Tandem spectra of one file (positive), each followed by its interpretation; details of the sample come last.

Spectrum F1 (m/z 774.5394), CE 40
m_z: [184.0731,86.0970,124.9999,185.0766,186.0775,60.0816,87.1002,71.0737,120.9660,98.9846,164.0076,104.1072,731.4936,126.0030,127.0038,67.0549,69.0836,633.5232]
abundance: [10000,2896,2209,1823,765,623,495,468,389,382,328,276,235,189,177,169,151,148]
ion: [null,"C5H12N+",null,null,null,"C3H10N+",null,null,null,null,null,null,null,null,null,null,null,null]
Interpretation: Ion formula C43H78NNaO7P+; adduct and structure open. This ion alone may not settle the call. Retention time: 678 s.

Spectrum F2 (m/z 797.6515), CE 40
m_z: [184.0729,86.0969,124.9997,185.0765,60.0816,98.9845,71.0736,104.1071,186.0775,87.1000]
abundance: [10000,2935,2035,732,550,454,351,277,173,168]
ion: ["C5H15NO4P+","C5H12N+","C2H6O4P+",null,"C3H10N+","H4O4P+",null,null,null,null]
Interpretation: Ion formula C46H90N2O6P+; adduct and structure open. Retention time: 614 s.

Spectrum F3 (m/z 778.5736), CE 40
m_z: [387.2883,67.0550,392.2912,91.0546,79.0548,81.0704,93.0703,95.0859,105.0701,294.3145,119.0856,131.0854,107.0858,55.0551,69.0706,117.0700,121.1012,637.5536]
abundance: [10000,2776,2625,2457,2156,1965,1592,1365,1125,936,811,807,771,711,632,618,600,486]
ion: ["C25H39O3+","C5H7+","C24H40O4+•","C7H7+","C6H7+","C6H9+","C7H9+","C7H11+","C8H9+",null,"C9H11+","C10H11+","C8H11+","C4H7+","C5H9+","C9H9+","C9H13+",null]
Interpretation: Ion formula C45H81NO7P+; adduct and structure open. Retention time: 672 s.

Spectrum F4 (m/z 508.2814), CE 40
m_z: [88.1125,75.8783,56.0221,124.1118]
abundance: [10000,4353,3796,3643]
ion: ["C5H14N+",null,null,"C8H14N+"]
Interpretation: Ion formula C27H43NO6P+; adduct and structure open. This ion alone may not settle the call. Retention time: 614 s.

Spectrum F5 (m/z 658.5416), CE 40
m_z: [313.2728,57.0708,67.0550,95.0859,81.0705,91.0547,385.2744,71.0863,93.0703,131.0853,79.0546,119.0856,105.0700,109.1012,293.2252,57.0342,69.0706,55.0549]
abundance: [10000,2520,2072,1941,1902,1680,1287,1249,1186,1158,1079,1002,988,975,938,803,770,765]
ion: ["C19H37O3+","C4H9+","C5H7+","C7H11+","C6H9+","C7H7+","C25H37O3+","C5H11+","C7H9+","C10H11+","C6H7+","C9H11+","C8H9+","C8H13+",null,"C3H5O+","C5H9+","C4H7+"]
Interpretation: C41H72NO5+; most likely C41H68O5 as [M+NH4]+. No structure assigned. Retention time: 643 s.

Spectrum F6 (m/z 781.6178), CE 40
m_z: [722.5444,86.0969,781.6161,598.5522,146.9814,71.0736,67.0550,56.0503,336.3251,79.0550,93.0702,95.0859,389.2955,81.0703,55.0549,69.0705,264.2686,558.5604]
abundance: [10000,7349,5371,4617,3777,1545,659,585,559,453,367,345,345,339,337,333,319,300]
ion: ["C40H78NNaO6P+","C5H12N+","precursor",null,null,null,null,null,null,null,"C7H9+","C7H11+",null,"C6H9+",null,null,null,null]
Interpretation: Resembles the [M+Na]+ spectrum of SM 36:2;O2 (m/z 751.5724); the precursor differs by +C2H6. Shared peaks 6, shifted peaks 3. Likely C43H87N2O6P, observed as [M+Na]+. The formula is firmer than the structure. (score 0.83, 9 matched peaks). Retention time: 683 s.

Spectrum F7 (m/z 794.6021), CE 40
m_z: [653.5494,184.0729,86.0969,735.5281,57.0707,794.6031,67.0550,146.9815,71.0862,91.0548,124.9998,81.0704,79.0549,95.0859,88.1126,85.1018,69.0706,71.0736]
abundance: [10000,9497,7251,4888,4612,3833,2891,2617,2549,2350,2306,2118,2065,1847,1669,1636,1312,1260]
ion: [null,null,"C5H12N+","C41H77NaO7P+","C4H9+","precursor","C5H7+","C2H5NaO4P+","C5H11+","C7H7+",null,"C6H9+","C6H7+","C7H11+","C5H14N+","C6H13+","C5H9+",null]
Interpretation: Ion formula C44H86NNaO7P+; adduct and structure open. This ion alone may not settle the call. Retention time: 685 s.

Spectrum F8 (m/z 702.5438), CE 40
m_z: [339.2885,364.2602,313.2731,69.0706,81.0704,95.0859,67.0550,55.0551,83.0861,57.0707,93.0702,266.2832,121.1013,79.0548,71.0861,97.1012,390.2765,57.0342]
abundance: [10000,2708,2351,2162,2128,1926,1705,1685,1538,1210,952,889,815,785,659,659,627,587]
ion: ["C21H39O3+","C18H39NO4P+","C19H37O3+","C5H9+","C6H9+","C7H11+","C5H7+","C4H7+","C6H11+","C4H9+","C7H9+",null,"C9H13+","C6H7+","C5H11+","C7H13+","C20H41NO4P+","C3H5O+"]
Interpretation: Ion formula C39H77NO7P+; adduct and structure open. Retention time: 663 s.

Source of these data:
Organism: Mus musculus
Instrument: Thermo Q Exactive Plus Orbitrap
Genotype: Fgf21 floxed control (wild type)
Material: heart
Method: positive ion mode, reversed phase C18
Time: 3 days post-surgery
Treatment: sham surgery (control)
Sample: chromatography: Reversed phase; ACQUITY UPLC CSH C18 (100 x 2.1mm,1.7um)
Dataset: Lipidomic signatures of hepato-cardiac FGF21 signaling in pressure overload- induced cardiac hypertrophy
